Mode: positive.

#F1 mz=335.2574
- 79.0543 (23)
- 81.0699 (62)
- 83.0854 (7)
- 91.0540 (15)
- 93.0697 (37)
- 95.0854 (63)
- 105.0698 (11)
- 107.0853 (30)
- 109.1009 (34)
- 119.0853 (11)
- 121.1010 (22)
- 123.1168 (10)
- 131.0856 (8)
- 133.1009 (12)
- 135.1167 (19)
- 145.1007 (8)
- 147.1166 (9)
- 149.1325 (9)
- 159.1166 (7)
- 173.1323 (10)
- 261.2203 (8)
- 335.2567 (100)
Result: Composition C21H35O3+; not identified further. (p = 1.00). Elutes at 5.0 min.
Peaks:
- 79.0543 C6H7+
- 81.0699 C6H9+
- 83.0854 C6H11+
- 91.0540 C7H7+
- 93.0697 C7H9+
- 95.0854 C7H11+
- 105.0698 C8H9+
- 107.0853 C8H11+
- 109.1009 C8H13+
- 119.0853 C9H11+
- 121.1010 C9H13+
- 123.1168 C9H15+
- 131.0856 C10H11+
- 133.1009 C10H13+
- 135.1167 C10H15+
- 145.1007 C11H13+ (C10H22O3 lost)
- 147.1166 C11H15+ (C10H20O3 lost)
- 149.1325 C11H17+ (C10H18O3 lost)
- 159.1166 C12H15+ (C9H20O3 lost)
- 173.1323 C13H17+ (C8H18O3 lost)
- 261.2203 C18H29O+ (C3H6O2 lost)
- 335.2567 C21H35O3+ (precursor)

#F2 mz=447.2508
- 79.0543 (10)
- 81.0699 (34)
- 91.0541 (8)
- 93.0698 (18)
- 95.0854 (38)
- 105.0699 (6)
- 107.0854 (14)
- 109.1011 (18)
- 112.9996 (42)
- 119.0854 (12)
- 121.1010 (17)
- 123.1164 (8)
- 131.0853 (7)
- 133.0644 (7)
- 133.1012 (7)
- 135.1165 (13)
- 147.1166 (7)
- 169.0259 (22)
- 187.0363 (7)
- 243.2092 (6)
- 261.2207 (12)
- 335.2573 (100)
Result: C22H40O7P+; most likely C22H39O7P as [M+H]+. No structure assigned. (p = 0.98). Elutes at 5.0 min.
Structure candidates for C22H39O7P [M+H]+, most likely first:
- 0.11 CCC=CCC=CCC=CCCCCCCCC(=O)OCC(O)COP(=O)(O)OC (in silico)
- 0.04 CCC=CCC=CCC=CCCCCCCCC(=O)OC(CO)COP(=O)(O)OC (in silico)
- 0.85 not listed
Peaks:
- 79.0543 C6H7+
- 81.0699 C6H9+
- 91.0541 C7H7+
- 93.0698 C7H9+
- 95.0854 C7H11+
- 105.0699 C8H9+
- 107.0854 C8H11+
- 109.1011 C8H13+
- 112.9996 CH6O4P+
- 119.0854 C9H11+
- 121.1010 C9H13+
- 123.1164 C9H15+
- 131.0853 C10H11+
- 133.0644 C9H9O+
- 133.1012 C10H13+
- 135.1165 C10H15+
- 147.1166 C11H15+
- 169.0259 C4H10O5P+
- 187.0363 C4H12O6P+
- 261.2207 C18H29O+ (C4H11O6P lost)
- 335.2573 C21H35O3+ (CH5O4P lost)

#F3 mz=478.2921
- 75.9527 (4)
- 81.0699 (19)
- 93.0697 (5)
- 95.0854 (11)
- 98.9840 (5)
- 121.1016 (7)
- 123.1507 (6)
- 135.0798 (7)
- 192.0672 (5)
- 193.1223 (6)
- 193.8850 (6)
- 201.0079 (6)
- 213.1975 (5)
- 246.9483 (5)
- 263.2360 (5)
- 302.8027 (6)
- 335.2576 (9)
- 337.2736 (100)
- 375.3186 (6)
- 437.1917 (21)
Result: [M+H]+ of LPE 18:2, C23H44NO7P (rule-based lipid annotation). Double-bond position and branching are not determined. Elutes at 5.0 min.
Peaks:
- 81.0699 C6H9+
- 93.0697 C7H9+
- 95.0854 C7H11+
- 98.9840 H4O4P+
- 121.1016 C9H13+
- 135.0798 C9H11O+
- 193.1223 C12H17O2+
- 263.2360 C18H31O+
- 335.2576 C21H35O3+ (C2H10NO4P lost)
- 337.2736 C21H37O3+ (C2H8NO4P lost)

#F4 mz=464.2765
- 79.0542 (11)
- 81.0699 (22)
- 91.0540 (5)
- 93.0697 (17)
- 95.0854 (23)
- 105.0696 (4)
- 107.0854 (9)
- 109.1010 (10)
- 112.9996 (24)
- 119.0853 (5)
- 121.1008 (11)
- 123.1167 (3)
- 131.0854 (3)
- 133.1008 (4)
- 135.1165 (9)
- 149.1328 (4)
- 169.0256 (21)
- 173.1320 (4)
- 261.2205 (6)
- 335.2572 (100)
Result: C22H43NO7P+; most likely C22H39O7P as [M+NH4]+. No structure assigned. Class: Glycerophospholipids. (p = 0.98). Elutes at 5.0 min.
Structure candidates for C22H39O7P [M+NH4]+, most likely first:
- 0.16 CCC=CCC=CCC=CCCCCCCCC(=O)OCC(O)COP(=O)(O)OC (in silico)
- 0.03 CCC=CCC=CCC=CCCCCCCCC(=O)OC(CO)COP(=O)(O)OC (in silico)
- 0.81 not listed
Peaks:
- 79.0542 C6H7+
- 81.0699 C6H9+
- 91.0540 C7H7+
- 93.0697 C7H9+
- 95.0854 C7H11+
- 105.0696 C8H9+
- 107.0854 C8H11+
- 109.1010 C8H13+
- 112.9996 CH6O4P+
- 119.0853 C9H11+
- 121.1008 C9H13+
- 135.1165 C10H15+
- 149.1328 C11H17+
- 169.0256 C4H10O5P+
- 261.2205 C18H29O+
- 335.2572 C21H35O3+ (CH8NO4P lost)

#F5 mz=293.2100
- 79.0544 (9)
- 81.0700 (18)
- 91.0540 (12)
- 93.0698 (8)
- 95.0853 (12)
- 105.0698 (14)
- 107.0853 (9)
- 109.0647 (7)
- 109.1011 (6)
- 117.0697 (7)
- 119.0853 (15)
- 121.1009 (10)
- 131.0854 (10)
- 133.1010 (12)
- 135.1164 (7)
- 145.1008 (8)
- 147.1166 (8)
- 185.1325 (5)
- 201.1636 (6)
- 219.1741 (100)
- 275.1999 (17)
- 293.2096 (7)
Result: Composition C18H29O3+; not identified further. (p = 1.00). Elutes at 5.1 min.
Peaks:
- 79.0544 C6H7+
- 81.0700 C6H9+
- 91.0540 C7H7+
- 93.0698 C7H9+
- 95.0853 C7H11+ (C11H18O3 lost)
- 105.0698 C8H9+ (C10H20O3 lost)
- 107.0853 C8H11+ (C10H18O3 lost)
- 109.0647 C7H9O+ (C11H20O2 lost)
- 109.1011 C8H13+ (C10H16O3 lost)
- 117.0697 C9H9+ (C9H20O3 lost)
- 119.0853 C9H11+ (C9H18O3 lost)
- 121.1009 C9H13+ (C9H16O3 lost)
- 131.0854 C10H11+ (C8H18O3 lost)
- 133.1010 C10H13+ (C8H16O3 lost)
- 135.1164 C10H15+ (C8H14O3 lost)
- 145.1008 C11H13+ (C7H16O3 lost)
- 147.1166 C11H15+ (C7H14O3 lost)
- 201.1636 C15H21+ (C3H8O3 lost)
- 219.1741 C15H23O+ (C3H6O2 lost)
- 275.1999 C18H27O2+ (H2O lost)
- 293.2096 C18H29O3+ (precursor)

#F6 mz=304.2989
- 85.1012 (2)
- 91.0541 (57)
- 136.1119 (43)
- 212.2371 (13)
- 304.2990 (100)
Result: C21H38N+; most likely C21H38N as [M]+. No structure assigned. Class: Benzene and substituted derivatives. (p = 0.90). Elutes at 5.1 min.
Structure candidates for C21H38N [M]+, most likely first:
- 0.30 Benzododecinium, CCCCCCCCCCCC[N+](C)(C)Cc1ccccc1
- 0.05 benzyl-dodecan-2-yl-dimethylazanium, CCCCCCCCCCC(C)[N+](C)(C)Cc1ccccc1
- 0.65 not listed
Peaks:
- 91.0541 C7H7+
- 136.1119 C9H14N+ (C12H24 lost)
- 212.2371 C14H30N+ (C7H8 lost)
- 304.2990 C21H38N+ (precursor)

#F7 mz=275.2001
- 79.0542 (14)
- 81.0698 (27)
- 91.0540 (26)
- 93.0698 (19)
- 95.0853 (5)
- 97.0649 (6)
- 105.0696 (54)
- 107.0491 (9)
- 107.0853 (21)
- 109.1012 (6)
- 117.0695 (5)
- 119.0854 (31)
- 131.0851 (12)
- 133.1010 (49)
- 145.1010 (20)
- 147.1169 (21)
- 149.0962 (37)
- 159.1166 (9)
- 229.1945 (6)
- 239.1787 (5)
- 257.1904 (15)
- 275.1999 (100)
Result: Composition C18H27O2+; not identified further. (p = 1.00). Elutes at 5.1 min.
Peaks:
- 79.0542 C6H7+ (C12H20O2 lost)
- 81.0698 C6H9+ (C12H18O2 lost)
- 91.0540 C7H7+ (C11H20O2 lost)
- 93.0698 C7H9+ (C11H18O2 lost)
- 95.0853 C7H11+ (C11H16O2 lost)
- 97.0649 C6H9O+ (C12H18O lost)
- 105.0696 C8H9+ (C10H18O2 lost)
- 107.0491 C7H7O+ (C11H20O lost)
- 107.0853 C8H11+ (C10H16O2 lost)
- 109.1012 C8H13+ (C10H14O2 lost)
- 117.0695 C9H9+ (C9H18O2 lost)
- 119.0854 C9H11+ (C9H16O2 lost)
- 131.0851 C10H11+ (C8H16O2 lost)
- 133.1010 C10H13+ (C8H14O2 lost)
- 145.1010 C11H13+ (C7H14O2 lost)
- 147.1169 C11H15+ (C7H12O2 lost)
- 149.0962 C10H13O+ (C8H14O lost)
- 159.1166 C12H15+ (C6H12O2 lost)
- 229.1945 C17H25+ (CH2O2 lost)
- 239.1787 C18H23+ (2 H2O lost)
- 257.1904 C18H25O+ (H2O lost)
- 275.1999 C18H27O2+ (precursor)

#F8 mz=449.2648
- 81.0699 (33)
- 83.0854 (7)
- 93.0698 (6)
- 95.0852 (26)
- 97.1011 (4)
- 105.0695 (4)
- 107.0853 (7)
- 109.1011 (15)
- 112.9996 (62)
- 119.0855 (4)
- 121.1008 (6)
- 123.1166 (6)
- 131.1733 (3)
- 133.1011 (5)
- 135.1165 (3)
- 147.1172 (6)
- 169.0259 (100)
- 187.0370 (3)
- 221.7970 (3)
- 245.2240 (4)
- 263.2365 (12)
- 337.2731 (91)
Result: C22H42O7P+; most likely C22H41O7P as [M+H]+. No structure assigned. Class: Glycerophospholipids. (p = 0.96). Elutes at 5.2 min.
Structure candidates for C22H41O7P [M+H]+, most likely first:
- 0.44 CCCCCC=CCC=CCCCCCCCC(=O)OCC(O)COP(=O)(O)OC
- 0.05 CCCCCC=CCC=CCCCCCCCC(=O)OC(CO)COP(=O)(O)OC (in silico)
- 0.51 not listed
Peaks:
- 81.0699 C6H9+
- 83.0854 C6H11+
- 93.0698 C7H9+
- 95.0852 C7H11+
- 107.0853 C8H11+
- 109.1011 C8H13+
- 112.9996 CH6O4P+
- 119.0855 C9H11+
- 121.1008 C9H13+
- 123.1166 C9H15+
- 133.1011 C10H13+
- 147.1172 C11H15+
- 169.0259 C4H10O5P+
- 263.2365 C18H31O+ (C4H11O6P lost)
- 337.2731 C21H37O3+ (CH5O4P lost)

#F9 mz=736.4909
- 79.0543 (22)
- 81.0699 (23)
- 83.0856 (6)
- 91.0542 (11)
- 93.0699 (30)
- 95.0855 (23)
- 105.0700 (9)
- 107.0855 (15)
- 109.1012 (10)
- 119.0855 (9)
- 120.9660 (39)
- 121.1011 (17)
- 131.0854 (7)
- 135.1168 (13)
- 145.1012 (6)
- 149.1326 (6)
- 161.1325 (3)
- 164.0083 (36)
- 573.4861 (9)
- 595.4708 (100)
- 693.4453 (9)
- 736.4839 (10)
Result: Composition C41H71NO8P+; not identified further. Class: Glycerophospholipids. (p = 1.00). Elutes at 5.3 min.
Peaks:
- 79.0543 C6H7+
- 81.0699 C6H9+
- 83.0856 C6H11+
- 91.0542 C7H7+
- 93.0699 C7H9+
- 95.0855 C7H11+
- 105.0700 C8H9+
- 107.0855 C8H11+
- 109.1012 C8H13+
- 119.0855 C9H11+
- 121.1011 C9H13+
- 131.0854 C10H11+
- 135.1168 C10H15+
- 145.1012 C11H13+
- 149.1326 C11H17+
- 573.4861 C37H65O4+ (C4H6NO4P lost)
- 595.4708 C39H63O4+ (C2H8NO4P lost)
- 693.4453 C39H66O8P+ (C2H5N lost)
- 736.4839 C41H71NO8P+ (precursor)

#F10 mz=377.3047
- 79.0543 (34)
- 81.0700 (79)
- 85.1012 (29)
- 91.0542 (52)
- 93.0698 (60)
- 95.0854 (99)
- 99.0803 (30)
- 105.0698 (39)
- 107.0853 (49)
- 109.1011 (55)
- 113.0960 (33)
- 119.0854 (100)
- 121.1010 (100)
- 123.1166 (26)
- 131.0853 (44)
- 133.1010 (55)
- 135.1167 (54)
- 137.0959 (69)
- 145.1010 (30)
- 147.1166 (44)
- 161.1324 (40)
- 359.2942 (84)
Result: Composition C24H41O3+; not identified further. (p = 1.00). Elutes at 5.3 min.
Peaks:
- 79.0543 C6H7+
- 81.0700 C6H9+
- 85.1012 C6H13+
- 91.0542 C7H7+
- 93.0698 C7H9+
- 95.0854 C7H11+
- 99.0803 C6H11O+
- 105.0698 C8H9+
- 107.0853 C8H11+
- 109.1011 C8H13+
- 113.0960 C7H13O+
- 119.0854 C9H11+
- 121.1010 C9H13+
- 123.1166 C9H15+
- 131.0853 C10H11+
- 133.1010 C10H13+
- 135.1167 C10H15+
- 137.0959 C9H13O+
- 145.1010 C11H13+
- 147.1166 C11H15+
- 161.1324 C12H17+
- 359.2942 C24H39O2+ (H2O lost)

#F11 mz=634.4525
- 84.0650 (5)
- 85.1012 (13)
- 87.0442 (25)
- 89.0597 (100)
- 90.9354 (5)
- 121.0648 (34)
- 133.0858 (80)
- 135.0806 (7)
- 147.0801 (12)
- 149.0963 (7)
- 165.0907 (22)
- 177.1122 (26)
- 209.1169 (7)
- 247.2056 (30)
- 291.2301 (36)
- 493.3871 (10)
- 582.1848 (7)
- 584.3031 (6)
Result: Level 3: C33H60O10 | [M+NH4]+ | Nonoxynol-9 or isomer | CCCCCCCCCc1ccc(OCCOCCOCCOCCOCCOCCOCCOCCOCCO)cc1. Elutes at 5.4 min.
Peaks:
- 85.1012 C6H13+
- 87.0442 C4H7O2+
- 89.0597 C4H9O2+
- 121.0648 C8H9O+
- 133.0858 C6H13O3+
- 135.0806 C9H11O+
- 147.0801 C10H11O+
- 149.0963 C10H13O+
- 165.0907 C10H13O2+
- 177.1122 C8H17O4+
- 209.1169 C12H17O3+
- 247.2056 C17H27O+
- 291.2301 C19H31O2+

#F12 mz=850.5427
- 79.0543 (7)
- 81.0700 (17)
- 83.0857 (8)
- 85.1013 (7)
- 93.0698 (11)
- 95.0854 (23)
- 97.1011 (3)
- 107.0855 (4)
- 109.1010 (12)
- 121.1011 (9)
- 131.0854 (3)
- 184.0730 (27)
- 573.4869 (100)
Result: Composition C43H81NO13P+; not identified further. (p = 0.99). Elutes at 5.4 min.
Peaks:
- 79.0543 C6H7+
- 81.0700 C6H9+
- 83.0857 C6H11+
- 85.1013 C6H13+
- 93.0698 C7H9+
- 95.0854 C7H11+
- 107.0855 C8H11+
- 109.1010 C8H13+
- 121.1011 C9H13+
- 184.0730 C5H15NO4P+
- 573.4869 C37H65O4+

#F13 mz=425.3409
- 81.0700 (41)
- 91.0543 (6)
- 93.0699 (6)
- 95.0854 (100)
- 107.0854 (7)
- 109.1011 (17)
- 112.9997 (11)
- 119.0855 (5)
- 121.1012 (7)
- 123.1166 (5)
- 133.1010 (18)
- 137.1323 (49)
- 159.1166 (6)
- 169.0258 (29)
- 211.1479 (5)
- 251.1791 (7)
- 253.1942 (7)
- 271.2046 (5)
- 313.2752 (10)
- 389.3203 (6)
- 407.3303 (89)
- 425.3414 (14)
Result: Composition C29H45O2+; not identified further. (p = 0.97). Elutes at 5.4 min.
Peaks:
- 81.0700 C6H9+
- 91.0543 C7H7+
- 93.0699 C7H9+
- 95.0854 C7H11+
- 107.0854 C8H11+
- 109.1011 C8H13+
- 119.0855 C9H11+
- 121.1012 C9H13+
- 123.1166 C9H15+
- 133.1010 C10H13+
- 137.1323 C10H17+
- 159.1166 C12H15+
- 211.1479 C16H19+
- 251.1791 C19H23+ (C10H22O2 lost)
- 253.1942 C19H25+ (C10H20O2 lost)
- 271.2046 C19H27O+ (C10H18O lost)
- 389.3203 C29H41+ (2 H2O lost)
- 407.3303 C29H43O+ (H2O lost)
- 425.3414 C29H45O2+ (precursor)

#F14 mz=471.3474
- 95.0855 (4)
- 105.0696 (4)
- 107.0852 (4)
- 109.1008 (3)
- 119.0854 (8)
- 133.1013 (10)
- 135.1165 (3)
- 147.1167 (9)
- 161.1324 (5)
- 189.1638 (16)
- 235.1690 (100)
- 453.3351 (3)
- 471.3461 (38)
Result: Composition C30H47O4+; not identified further. (p = 1.00). Elutes at 5.4 min.
Peaks:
- 107.0852 C8H11+
- 119.0854 C9H11+
- 133.1013 C10H13+
- 147.1167 C11H15+
- 161.1324 C12H17+
- 189.1638 C14H21+
- 235.1690 C15H23O2+
- 471.3461 C30H47O4+ (precursor)

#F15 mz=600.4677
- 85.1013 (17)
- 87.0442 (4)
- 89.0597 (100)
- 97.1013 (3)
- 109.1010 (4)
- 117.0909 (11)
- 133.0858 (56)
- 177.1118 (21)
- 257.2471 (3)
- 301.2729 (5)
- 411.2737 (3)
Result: Formula C30H62O10, ion [M+NH4]+. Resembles Polidocanol (CCCCCCCCCCCCOCCOCCOCCOCCOCCOCCOCCOCCOCCO) but not peak for peak; possibly an isomer. Chain isomers are possible. Elutes at 5.4 min.
Peaks:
- 85.1013 C6H13+
- 89.0597 C4H9O2+
- 117.0909 C6H13O2+
- 133.0858 C6H13O3+
- 177.1118 C8H17O4+
- 257.2471 C16H33O2+
- 301.2729 C18H37O3+

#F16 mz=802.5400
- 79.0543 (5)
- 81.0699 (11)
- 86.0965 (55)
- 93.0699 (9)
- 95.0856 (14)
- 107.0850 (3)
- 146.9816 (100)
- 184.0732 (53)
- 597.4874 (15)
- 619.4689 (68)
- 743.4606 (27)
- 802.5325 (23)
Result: C44H78NNaO8P+; most likely C44H78NO8P as [M+Na]+. No structure assigned. (p = 0.91). Elutes at 5.5 min.
Peaks:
- 79.0543 C6H7+
- 81.0699 C6H9+
- 86.0965 C5H12N+
- 93.0699 C7H9+
- 95.0856 C7H11+
- 146.9816 C2H5NaO4P+
- 597.4874 C39H65O4+
- 743.4606 C41H69NaO8P+ (C3H9N lost)
- 802.5325 C44H78NNaO8P+ (precursor)

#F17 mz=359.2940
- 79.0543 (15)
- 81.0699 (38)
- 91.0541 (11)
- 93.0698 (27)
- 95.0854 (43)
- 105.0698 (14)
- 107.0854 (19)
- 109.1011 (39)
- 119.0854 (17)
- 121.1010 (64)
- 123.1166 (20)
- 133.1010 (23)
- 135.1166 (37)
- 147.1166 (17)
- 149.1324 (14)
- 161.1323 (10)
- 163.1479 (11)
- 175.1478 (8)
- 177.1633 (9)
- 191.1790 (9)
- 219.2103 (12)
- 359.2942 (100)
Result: Composition C24H39O2+; not identified further. (p = 1.00). Elutes at 5.5 min.
Peaks:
- 79.0543 C6H7+
- 81.0699 C6H9+
- 91.0541 C7H7+
- 93.0698 C7H9+
- 95.0854 C7H11+
- 105.0698 C8H9+
- 107.0854 C8H11+
- 109.1011 C8H13+
- 119.0854 C9H11+
- 121.1010 C9H13+
- 123.1166 C9H15+
- 133.1010 C10H13+
- 135.1166 C10H15+
- 147.1166 C11H15+
- 149.1324 C11H17+
- 161.1323 C12H17+ (C12H22O2 lost)
- 163.1479 C12H19+ (C12H20O2 lost)
- 175.1478 C13H19+ (C11H20O2 lost)
- 177.1633 C13H21+ (C11H18O2 lost)
- 191.1790 C14H23+ (C10H16O2 lost)
- 219.2103 C16H27+ (C8H12O2 lost)
- 359.2942 C24H39O2+ (precursor)

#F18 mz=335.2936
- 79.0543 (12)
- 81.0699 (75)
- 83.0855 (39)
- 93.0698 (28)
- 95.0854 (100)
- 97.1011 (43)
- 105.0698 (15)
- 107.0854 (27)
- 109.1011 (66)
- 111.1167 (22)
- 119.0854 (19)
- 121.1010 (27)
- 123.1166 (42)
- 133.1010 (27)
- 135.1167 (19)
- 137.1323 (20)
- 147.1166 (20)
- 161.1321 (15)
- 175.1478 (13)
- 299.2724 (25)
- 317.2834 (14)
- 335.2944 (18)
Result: Composition C22H39O2+; not identified further. (p = 1.00). Elutes at 5.6 min.
Peaks:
- 79.0543 C6H7+
- 81.0699 C6H9+
- 83.0855 C6H11+
- 93.0698 C7H9+
- 95.0854 C7H11+
- 97.1011 C7H13+
- 105.0698 C8H9+
- 107.0854 C8H11+
- 109.1011 C8H13+
- 111.1167 C8H15+
- 119.0854 C9H11+
- 121.1010 C9H13+
- 123.1166 C9H15+
- 133.1010 C10H13+
- 135.1167 C10H15+
- 137.1323 C10H17+ (C12H22O2 lost)
- 147.1166 C11H15+ (C11H24O2 lost)
- 161.1321 C12H17+ (C10H22O2 lost)
- 175.1478 C13H19+ (C9H20O2 lost)
- 299.2724 C22H35+ (2 H2O lost)
- 317.2834 C22H37O+ (H2O lost)
- 335.2944 C22H39O2+ (precursor)

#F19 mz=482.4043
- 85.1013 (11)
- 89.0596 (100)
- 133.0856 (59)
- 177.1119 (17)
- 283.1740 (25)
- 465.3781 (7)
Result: C25H56NO7+; most likely C25H52O7 as [M+NH4]+. No structure assigned. (p = 0.92). Elutes at 5.6 min.
Structure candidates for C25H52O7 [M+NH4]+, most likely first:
- 0.28 CCCCCCCCCCCCCOCCOCCOCCOCCOCCOCCO
- 0.06 CCCCCCCCCCCC(C)OCCOCCOCCOCCOCCOCCO (in silico)
- 0.66 not listed
Peaks:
- 85.1013 C6H13+
- 283.1740 C12H27O7+ (C13H29N lost)
- 465.3781 C25H53O7+ (NH3 lost)

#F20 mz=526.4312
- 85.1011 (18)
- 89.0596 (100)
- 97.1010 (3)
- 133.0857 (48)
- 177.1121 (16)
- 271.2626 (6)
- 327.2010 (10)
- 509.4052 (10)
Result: C27H60NO8+; most likely C27H56O8 as [M+NH4]+. No structure assigned. (p = 0.96). Elutes at 5.6 min.
Structure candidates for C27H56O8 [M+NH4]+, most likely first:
- 0.19 CCCCCCCCCCCCCOCCOCCOCCOCCOCCOCCOCCO
- 0.10 CCCCCCCCCCCC(C)OCCOCCOCCOCCOCCOCCOCCO (in silico)
- 0.71 not listed
Peaks:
- 85.1011 C6H13+
- 271.2626 C17H35O2+
- 327.2010 C14H31O8+ (C13H29N lost)
- 509.4052 C27H57O8+ (NH3 lost)

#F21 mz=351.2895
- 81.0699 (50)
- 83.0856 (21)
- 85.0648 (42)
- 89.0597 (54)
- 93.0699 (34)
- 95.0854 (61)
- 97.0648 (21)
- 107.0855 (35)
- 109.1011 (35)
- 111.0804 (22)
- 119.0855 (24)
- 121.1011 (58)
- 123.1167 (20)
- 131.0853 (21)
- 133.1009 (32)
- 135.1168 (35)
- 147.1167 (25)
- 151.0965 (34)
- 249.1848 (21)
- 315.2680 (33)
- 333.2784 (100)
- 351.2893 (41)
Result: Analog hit: FA 18:2 | [M+H-H2O]+ | delta +88.0524 | +C4H8O2. That gives C22H39O3+. The formula is firmer than the structure. Elutes at 5.6 min.
Peaks:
- 81.0699 C6H9+
- 83.0856 C6H11+
- 85.0648 C5H9O+
- 93.0699 C7H9+
- 95.0854 C7H11+
- 97.0648 C6H9O+
- 107.0855 C8H11+
- 109.1011 C8H13+
- 111.0804 C7H11O+
- 119.0855 C9H11+
- 121.1011 C9H13+
- 123.1167 C9H15+
- 133.1009 C10H13+
- 135.1168 C10H15+
- 147.1167 C11H15+
- 249.1848 C16H25O2+ (C6H14O lost)
- 333.2784 C22H37O2+ (H2O lost)
- 351.2893 C22H39O3+ (precursor)

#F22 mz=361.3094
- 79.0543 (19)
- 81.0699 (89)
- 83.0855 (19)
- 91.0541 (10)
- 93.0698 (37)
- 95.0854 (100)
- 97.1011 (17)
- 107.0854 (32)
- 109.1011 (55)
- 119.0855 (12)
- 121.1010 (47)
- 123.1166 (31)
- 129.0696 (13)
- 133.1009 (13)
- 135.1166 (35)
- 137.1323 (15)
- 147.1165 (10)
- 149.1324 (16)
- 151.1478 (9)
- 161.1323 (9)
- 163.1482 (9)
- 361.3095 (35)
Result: Composition C24H41O2+; not identified further. (p = 1.00). Elutes at 5.6 min.
Peaks:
- 79.0543 C6H7+
- 81.0699 C6H9+
- 83.0855 C6H11+
- 91.0541 C7H7+
- 93.0698 C7H9+
- 95.0854 C7H11+
- 97.1011 C7H13+
- 107.0854 C8H11+
- 109.1011 C8H13+
- 119.0855 C9H11+
- 121.1010 C9H13+
- 123.1166 C9H15+
- 129.0696 C10H9+
- 133.1009 C10H13+
- 135.1166 C10H15+
- 137.1323 C10H17+
- 147.1165 C11H15+
- 149.1324 C11H17+
- 151.1478 C11H19+
- 161.1323 C12H17+
- 163.1482 C12H19+ (C12H22O2 lost)
- 361.3095 C24H41O2+ (precursor)

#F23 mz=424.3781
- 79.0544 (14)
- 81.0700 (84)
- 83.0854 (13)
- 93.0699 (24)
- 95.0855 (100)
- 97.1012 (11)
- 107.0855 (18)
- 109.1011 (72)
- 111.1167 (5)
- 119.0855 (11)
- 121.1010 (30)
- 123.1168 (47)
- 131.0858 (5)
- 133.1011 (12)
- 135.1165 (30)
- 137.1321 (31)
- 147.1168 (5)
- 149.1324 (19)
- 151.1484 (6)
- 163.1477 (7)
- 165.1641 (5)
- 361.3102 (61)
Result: Composition C26H50NO3+; not identified further. (p = 1.00). Elutes at 5.6 min.
Peaks:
- 79.0544 C6H7+
- 81.0700 C6H9+
- 83.0854 C6H11+
- 93.0699 C7H9+
- 95.0855 C7H11+
- 97.1012 C7H13+
- 107.0855 C8H11+
- 109.1011 C8H13+
- 111.1167 C8H15+
- 119.0855 C9H11+
- 121.1010 C9H13+
- 123.1168 C9H15+
- 131.0858 C10H11+
- 133.1011 C10H13+
- 135.1165 C10H15+
- 137.1321 C10H17+
- 147.1168 C11H15+
- 149.1324 C11H17+
- 151.1484 C11H19+
- 163.1477 C12H19+
- 165.1641 C12H21+
- 361.3102 C24H41O2+ (C2H9NO lost)

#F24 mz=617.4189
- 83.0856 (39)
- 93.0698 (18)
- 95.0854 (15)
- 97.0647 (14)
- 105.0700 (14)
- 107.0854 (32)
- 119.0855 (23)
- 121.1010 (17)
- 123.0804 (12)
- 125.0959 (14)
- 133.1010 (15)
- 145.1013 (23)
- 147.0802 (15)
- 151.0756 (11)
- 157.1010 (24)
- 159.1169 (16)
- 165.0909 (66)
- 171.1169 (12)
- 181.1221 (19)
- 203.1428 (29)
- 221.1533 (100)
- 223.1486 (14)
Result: Best ion formula, uncertain: C40H57O5+. (p = 0.88). Elutes at 5.6 min.
Peaks:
- 83.0856 C6H11+
- 93.0698 C7H9+
- 95.0854 C7H11+
- 97.0647 C6H9O+
- 105.0700 C8H9+
- 107.0854 C8H11+
- 119.0855 C9H11+
- 121.1010 C9H13+
- 123.0804 C8H11O+
- 125.0959 C8H13O+
- 133.1010 C10H13+
- 145.1013 C11H13+
- 147.0802 C10H11O+
- 151.0756 C9H11O2+
- 157.1010 C12H13+
- 159.1169 C12H15+
- 165.0909 C10H13O2+
- 171.1169 C13H15+
- 181.1221 C11H17O2+
- 203.1428 C14H19O+
- 221.1533 C14H21O2+
- 223.1486 C17H19+

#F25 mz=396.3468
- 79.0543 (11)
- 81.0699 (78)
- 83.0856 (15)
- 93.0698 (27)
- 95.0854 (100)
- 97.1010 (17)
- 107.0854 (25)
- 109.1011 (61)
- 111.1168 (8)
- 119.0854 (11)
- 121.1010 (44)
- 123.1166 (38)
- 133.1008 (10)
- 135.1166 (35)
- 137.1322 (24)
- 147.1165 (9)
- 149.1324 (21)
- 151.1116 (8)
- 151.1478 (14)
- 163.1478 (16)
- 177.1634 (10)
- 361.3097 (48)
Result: Composition C24H46NO3+; not identified further. (p = 1.00). Elutes at 5.7 min.
Peaks:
- 79.0543 C6H7+
- 81.0699 C6H9+
- 83.0856 C6H11+
- 93.0698 C7H9+
- 95.0854 C7H11+
- 97.1010 C7H13+
- 107.0854 C8H11+
- 109.1011 C8H13+
- 111.1168 C8H15+
- 119.0854 C9H11+
- 121.1010 C9H13+
- 123.1166 C9H15+
- 133.1008 C10H13+
- 135.1166 C10H15+
- 137.1322 C10H17+
- 147.1165 C11H15+
- 149.1324 C11H17+
- 151.1116 C10H15O+
- 151.1478 C11H19+
- 163.1478 C12H19+
- 177.1634 C13H21+
- 361.3097 C24H41O2+ (H2O + NH3 lost)

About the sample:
Organism: Cucumis melo
Acquired on: Q Exactive
Sample: material: root, start section; time: 5 days; genotype: FZB42 bmyA mutant; treatment: Bacillus velezensis FZB42
Project: bacterized roots
